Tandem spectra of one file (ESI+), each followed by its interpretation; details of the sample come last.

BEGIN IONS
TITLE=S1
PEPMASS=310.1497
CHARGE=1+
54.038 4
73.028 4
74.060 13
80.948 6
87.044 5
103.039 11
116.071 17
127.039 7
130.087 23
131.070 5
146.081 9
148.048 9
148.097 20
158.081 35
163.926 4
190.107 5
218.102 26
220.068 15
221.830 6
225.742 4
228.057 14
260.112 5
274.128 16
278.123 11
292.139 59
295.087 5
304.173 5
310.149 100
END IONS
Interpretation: C12H24NO8+; most likely C12H23NO8 as [M+H]+. No structure assigned. Class: Organooxygen compounds. Confidence 0.94. Eluted at 3.0 min.
Assigned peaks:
73.028 C3H5O2+
74.060 C3H8NO+
87.044 C4H7O2+
103.039 C4H7O3+
116.071 C5H10NO2+
127.039 C6H7O3+
130.087 C6H12NO2+
131.070 C6H11O3+
146.081 C6H12NO3+
148.097 C6H14NO3+
158.081 C7H12NO3+
190.107 C8H16NO4+
218.102 C9H16NO5+
260.112 C11H18NO6+
274.128 C12H20NO6+
278.123 C11H20NO7+
292.139 C12H22NO7+
310.149 C12H24NO8+ (precursor)

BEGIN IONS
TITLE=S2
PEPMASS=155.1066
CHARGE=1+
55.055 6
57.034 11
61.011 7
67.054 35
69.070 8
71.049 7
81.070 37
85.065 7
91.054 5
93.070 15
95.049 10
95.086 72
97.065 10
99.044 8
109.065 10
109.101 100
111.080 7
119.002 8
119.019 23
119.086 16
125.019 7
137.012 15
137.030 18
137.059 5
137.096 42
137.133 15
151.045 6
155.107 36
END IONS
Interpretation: The ion is C9H15O2+. Confidence 1.00. Eluted at 3.0 min.
Assigned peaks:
55.055 C4H7+
57.034 C3H5O+
67.054 C5H7+
69.070 C5H9+
71.049 C4H7O+
81.070 C6H9+
85.065 C5H9O+
91.054 C7H7+
93.070 C7H9+
95.049 C6H7O+
95.086 C7H11+
97.065 C6H9O+
99.044 C5H7O2+
109.065 C7H9O+
109.101 C8H13+
111.080 C7H11O+
119.086 C9H11+
137.096 C9H13O+
155.107 C9H15O2+ (precursor)

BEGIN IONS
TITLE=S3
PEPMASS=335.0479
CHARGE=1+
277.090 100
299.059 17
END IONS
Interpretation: No annotation. Eluted at 3.1 min.

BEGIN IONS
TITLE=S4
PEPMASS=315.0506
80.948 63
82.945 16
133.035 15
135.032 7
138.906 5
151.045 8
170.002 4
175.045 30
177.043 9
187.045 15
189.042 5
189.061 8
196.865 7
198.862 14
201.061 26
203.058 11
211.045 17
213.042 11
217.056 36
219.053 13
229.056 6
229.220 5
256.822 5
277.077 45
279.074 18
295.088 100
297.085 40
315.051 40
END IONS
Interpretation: Not annotated. Eluted at 3.1 min.

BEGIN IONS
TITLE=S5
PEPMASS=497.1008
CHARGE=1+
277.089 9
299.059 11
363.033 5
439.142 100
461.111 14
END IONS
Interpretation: Unassigned. Eluted at 3.2 min.

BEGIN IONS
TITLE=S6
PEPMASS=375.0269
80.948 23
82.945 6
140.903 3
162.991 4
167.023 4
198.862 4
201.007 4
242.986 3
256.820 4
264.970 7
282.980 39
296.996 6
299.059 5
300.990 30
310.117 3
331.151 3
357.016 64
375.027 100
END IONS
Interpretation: No annotation. Eluted at 3.2 min.

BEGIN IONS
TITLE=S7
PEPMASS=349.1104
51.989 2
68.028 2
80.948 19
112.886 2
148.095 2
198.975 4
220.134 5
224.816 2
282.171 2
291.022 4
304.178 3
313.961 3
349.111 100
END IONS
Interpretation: Not annotated. Eluted at 3.3 min.

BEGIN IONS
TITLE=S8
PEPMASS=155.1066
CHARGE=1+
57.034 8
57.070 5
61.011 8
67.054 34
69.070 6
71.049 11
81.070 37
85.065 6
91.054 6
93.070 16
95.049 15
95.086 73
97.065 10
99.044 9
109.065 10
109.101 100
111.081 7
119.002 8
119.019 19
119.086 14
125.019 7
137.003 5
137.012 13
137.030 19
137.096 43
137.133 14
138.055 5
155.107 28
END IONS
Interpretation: The ion is C9H15O2+. Confidence 1.00. Eluted at 3.4 min.
Assigned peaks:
57.034 C3H5O+
57.070 C4H9+
67.054 C5H7+
69.070 C5H9+
71.049 C4H7O+
81.070 C6H9+
85.065 C5H9O+
91.054 C7H7+
93.070 C7H9+
95.049 C6H7O+
95.086 C7H11+
97.065 C6H9O+
99.044 C5H7O2+
109.065 C7H9O+
109.101 C8H13+
111.081 C7H11O+
119.086 C9H11+
137.096 C9H13O+
155.107 C9H15O2+ (precursor)

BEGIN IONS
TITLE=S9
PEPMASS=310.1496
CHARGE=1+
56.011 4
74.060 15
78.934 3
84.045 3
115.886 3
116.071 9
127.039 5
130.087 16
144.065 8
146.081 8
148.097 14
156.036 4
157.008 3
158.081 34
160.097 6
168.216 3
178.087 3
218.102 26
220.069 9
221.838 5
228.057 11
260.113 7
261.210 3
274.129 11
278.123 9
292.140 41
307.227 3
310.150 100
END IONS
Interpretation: C12H24NO8+; most likely C12H23NO8 as [M+H]+. No structure assigned. Class: Organooxygen compounds. Confidence 0.93. Eluted at 3.4 min.
Assigned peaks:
74.060 C3H8NO+
84.045 C4H6NO+
116.071 C5H10NO2+
127.039 C6H7O3+
130.087 C6H12NO2+
144.065 C6H10NO3+
146.081 C6H12NO3+
148.097 C6H14NO3+
158.081 C7H12NO3+
160.097 C7H14NO3+
178.087 C10H12NO2+
218.102 C9H16NO5+
260.113 C11H18NO6+
274.129 C12H20NO6+
278.123 C11H20NO7+
292.140 C12H22NO7+
310.150 C12H24NO8+ (precursor)

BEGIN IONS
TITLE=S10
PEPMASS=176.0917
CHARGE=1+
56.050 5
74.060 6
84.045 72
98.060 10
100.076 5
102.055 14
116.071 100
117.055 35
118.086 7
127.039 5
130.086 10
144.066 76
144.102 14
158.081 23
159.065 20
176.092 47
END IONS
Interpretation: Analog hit: Glutamic acid gamma methyl ester | COC(=O)CCC(N)C(=O)O | [M+H]+ | delta +14.0157 | +CH2. Ion C7H14NO4+, neutral C7H13NO4. Likely change: one more CH2 (methylated form or homolog). Treat the relationship as a lead only. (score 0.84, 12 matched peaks). Eluted at 3.5 min.
Assigned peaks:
56.050 C3H6N+
84.045 C4H6NO+
98.060 C5H8NO+
102.055 C4H8NO2+
116.071 C5H10NO2+
117.055 C5H9O3+
127.039 C6H7O3+
130.086 C6H12NO2+
144.066 C6H10NO3+
158.081 C7H12NO3+
159.065 C7H11O4+
176.092 C7H14NO4+ (precursor)

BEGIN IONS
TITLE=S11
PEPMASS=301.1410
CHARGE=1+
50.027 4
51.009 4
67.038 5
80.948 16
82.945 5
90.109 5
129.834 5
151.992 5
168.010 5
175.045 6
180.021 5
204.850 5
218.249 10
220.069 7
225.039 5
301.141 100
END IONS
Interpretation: No annotation. Eluted at 3.5 min.

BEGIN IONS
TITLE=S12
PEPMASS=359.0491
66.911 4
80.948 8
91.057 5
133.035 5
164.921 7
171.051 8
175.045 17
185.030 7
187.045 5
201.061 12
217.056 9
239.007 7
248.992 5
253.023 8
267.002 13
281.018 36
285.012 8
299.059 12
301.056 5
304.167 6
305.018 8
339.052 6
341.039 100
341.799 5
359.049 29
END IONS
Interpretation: Unassigned. Eluted at 3.5 min.

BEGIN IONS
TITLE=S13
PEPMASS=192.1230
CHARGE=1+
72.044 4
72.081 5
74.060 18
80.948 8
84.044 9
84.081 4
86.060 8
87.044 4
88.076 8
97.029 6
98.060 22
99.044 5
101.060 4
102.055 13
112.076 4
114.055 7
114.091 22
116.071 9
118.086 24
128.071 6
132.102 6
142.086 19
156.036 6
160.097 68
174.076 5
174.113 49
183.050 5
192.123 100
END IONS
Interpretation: C8H18NO4+; most likely C8H17NO4 as [M+H]+. No structure assigned. Confidence 0.93. Eluted at 3.7 min.
Assigned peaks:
72.044 C3H6NO+
72.081 C4H10N+
74.060 C3H8NO+
84.044 C4H6NO+
84.081 C5H10N+
86.060 C4H8NO+
87.044 C4H7O2+
88.076 C4H10NO+
97.029 C5H5O2+
98.060 C5H8NO+
99.044 C5H7O2+
101.060 C5H9O2+
102.055 C4H8NO2+
112.076 C6H10NO+
114.055 C5H8NO2+
114.091 C6H12NO+
116.071 C5H10NO2+
118.086 C5H12NO2+
128.071 C6H10NO2+
132.102 C6H14NO2+
142.086 C7H12NO2+
160.097 C7H14NO3+
174.113 C8H16NO3+
192.123 C8H18NO4+ (precursor)

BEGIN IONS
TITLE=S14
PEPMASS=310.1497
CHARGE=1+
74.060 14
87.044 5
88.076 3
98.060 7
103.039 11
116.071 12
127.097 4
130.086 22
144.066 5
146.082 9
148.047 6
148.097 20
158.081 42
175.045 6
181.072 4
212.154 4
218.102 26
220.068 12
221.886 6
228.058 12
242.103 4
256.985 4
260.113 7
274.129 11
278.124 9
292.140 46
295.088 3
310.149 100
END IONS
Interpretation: The ion is C12H24NO8+. Class: Organooxygen compounds. Confidence 1.00. Eluted at 3.7 min.
Assigned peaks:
74.060 C3H8NO+
87.044 C4H7O2+
88.076 C4H10NO+
98.060 C5H8NO+
103.039 C4H7O3+
116.071 C5H10NO2+
130.086 C6H12NO2+
144.066 C6H10NO3+
146.082 C6H12NO3+
148.097 C6H14NO3+
158.081 C7H12NO3+
218.102 C9H16NO5+
242.103 C11H16NO5+
260.113 C11H18NO6+
274.129 C12H20NO6+
278.124 C11H20NO7+
292.140 C12H22NO7+
310.149 C12H24NO8+ (precursor)

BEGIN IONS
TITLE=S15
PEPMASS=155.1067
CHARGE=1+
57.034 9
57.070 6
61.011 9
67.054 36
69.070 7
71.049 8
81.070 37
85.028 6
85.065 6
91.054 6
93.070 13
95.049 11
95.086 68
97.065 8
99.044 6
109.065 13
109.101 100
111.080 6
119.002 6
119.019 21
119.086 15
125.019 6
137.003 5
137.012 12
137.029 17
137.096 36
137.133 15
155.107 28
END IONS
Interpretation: The ion is C9H15O2+. Confidence 1.00. Eluted at 3.7 min.
Assigned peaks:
57.034 C3H5O+
57.070 C4H9+
67.054 C5H7+
69.070 C5H9+
71.049 C4H7O+
81.070 C6H9+
85.028 C4H5O2+
85.065 C5H9O+
91.054 C7H7+
93.070 C7H9+
95.049 C6H7O+
95.086 C7H11+
97.065 C6H9O+
99.044 C5H7O2+
109.065 C7H9O+
109.101 C8H13+
111.080 C7H11O+
119.086 C9H11+
137.096 C9H13O+
155.107 C9H15O2+ (precursor)

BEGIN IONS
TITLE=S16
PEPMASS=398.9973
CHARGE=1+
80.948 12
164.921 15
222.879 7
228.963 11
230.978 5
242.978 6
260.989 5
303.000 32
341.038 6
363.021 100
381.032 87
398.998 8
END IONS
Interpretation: Not annotated. Eluted at 3.8 min.

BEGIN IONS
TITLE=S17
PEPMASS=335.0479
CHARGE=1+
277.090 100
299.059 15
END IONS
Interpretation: No annotation. Eluted at 3.8 min.

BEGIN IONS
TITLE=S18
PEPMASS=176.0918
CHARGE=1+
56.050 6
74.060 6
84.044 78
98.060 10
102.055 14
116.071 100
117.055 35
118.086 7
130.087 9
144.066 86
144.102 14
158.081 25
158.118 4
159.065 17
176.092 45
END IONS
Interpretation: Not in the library, but it fragments like Glutamic acid gamma methyl ester (COC(=O)CCC(N)C(=O)O) offset by +14.0157 = +CH2. Likely C7H13NO4, observed as [M+H]+. Reads as one more CH2 (methylated form or homolog). Treat the relationship as a lead only. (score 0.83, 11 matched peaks). Eluted at 3.8 min.
Assigned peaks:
56.050 C3H6N+
84.044 C4H6NO+
98.060 C5H8NO+
102.055 C4H8NO2+
116.071 C5H10NO2+
117.055 C5H9O3+
130.087 C6H12NO2+
144.066 C6H10NO3+
158.081 C7H12NO3+
159.065 C7H11O4+
176.092 C7H14NO4+ (precursor)

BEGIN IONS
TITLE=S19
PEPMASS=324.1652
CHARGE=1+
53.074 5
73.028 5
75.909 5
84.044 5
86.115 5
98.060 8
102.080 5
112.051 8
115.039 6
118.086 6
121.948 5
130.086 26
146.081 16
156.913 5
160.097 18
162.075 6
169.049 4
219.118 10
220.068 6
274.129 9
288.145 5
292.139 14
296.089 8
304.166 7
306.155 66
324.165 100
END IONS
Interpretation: C13H26NO8+; most likely C13H25NO8 as [M+H]+. No structure assigned. Confidence 0.94. Eluted at 3.9 min.
Assigned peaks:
73.028 C3H5O2+
84.044 C4H6NO+
98.060 C5H8NO+
115.039 C5H7O3+
118.086 C5H12NO2+
130.086 C6H12NO2+
146.081 C6H12NO3+
160.097 C7H14NO3+
162.075 C6H12NO4+
169.049 C8H9O4+
274.129 C12H20NO6+
288.145 C13H22NO6+
292.139 C12H22NO7+
306.155 C13H24NO7+
324.165 C13H26NO8+ (precursor)

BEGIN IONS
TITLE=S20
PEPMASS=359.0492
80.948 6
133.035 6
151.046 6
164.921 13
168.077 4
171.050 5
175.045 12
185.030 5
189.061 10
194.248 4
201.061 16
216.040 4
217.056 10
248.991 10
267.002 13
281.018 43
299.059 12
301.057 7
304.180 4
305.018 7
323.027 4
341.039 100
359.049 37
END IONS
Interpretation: No confident match or formula. Eluted at 3.9 min.

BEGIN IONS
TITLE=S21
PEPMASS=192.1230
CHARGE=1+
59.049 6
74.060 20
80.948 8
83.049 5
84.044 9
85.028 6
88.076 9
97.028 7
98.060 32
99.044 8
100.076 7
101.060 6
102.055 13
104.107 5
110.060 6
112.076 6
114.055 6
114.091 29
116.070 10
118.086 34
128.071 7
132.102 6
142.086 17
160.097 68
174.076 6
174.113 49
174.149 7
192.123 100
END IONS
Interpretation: C8H18NO4+; most likely C8H17NO4 as [M+H]+. No structure assigned. Confidence 0.93. Eluted at 4.1 min.
Assigned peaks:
59.049 C3H7O+
74.060 C3H8NO+
83.049 C5H7O+
84.044 C4H6NO+
85.028 C4H5O2+
88.076 C4H10NO+
97.028 C5H5O2+
98.060 C5H8NO+
99.044 C5H7O2+
100.076 C5H10NO+
101.060 C5H9O2+
102.055 C4H8NO2+
104.107 C5H14NO+
110.060 C6H8NO+
112.076 C6H10NO+
114.055 C5H8NO2+
114.091 C6H12NO+
116.070 C5H10NO2+
118.086 C5H12NO2+
128.071 C6H10NO2+
132.102 C6H14NO2+
142.086 C7H12NO2+
160.097 C7H14NO3+
174.113 C8H16NO3+
192.123 C8H18NO4+ (precursor)

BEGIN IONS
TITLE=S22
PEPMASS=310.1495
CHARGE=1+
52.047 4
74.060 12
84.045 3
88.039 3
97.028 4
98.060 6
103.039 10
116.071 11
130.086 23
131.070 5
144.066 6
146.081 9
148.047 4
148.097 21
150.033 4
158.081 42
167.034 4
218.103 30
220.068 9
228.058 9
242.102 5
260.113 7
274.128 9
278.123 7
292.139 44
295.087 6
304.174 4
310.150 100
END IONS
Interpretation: The ion is C12H24NO8+. Class: Organooxygen compounds. Confidence 1.00. Eluted at 4.1 min.
Assigned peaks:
74.060 C3H8NO+
84.045 C4H6NO+
88.039 C3H6NO2+
97.028 C5H5O2+
98.060 C5H8NO+
103.039 C4H7O3+
116.071 C5H10NO2+
130.086 C6H12NO2+
131.070 C6H11O3+
144.066 C6H10NO3+
146.081 C6H12NO3+
148.097 C6H14NO3+
158.081 C7H12NO3+
167.034 C8H7O4+
218.103 C9H16NO5+
242.102 C11H16NO5+
260.113 C11H18NO6+
274.128 C12H20NO6+
278.123 C11H20NO7+
292.139 C12H22NO7+
310.150 C12H24NO8+ (precursor)

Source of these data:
Listed for the study as a whole: Synechococcus, environmental samples
Mass spectrometer: Q Exactive HF
Preparation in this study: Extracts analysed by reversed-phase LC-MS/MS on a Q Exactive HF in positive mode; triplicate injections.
Method: positive mode LC-MS/MS, Q Exactive HF
Data set: DOM Interlab-LCMS 2021 - Lab24
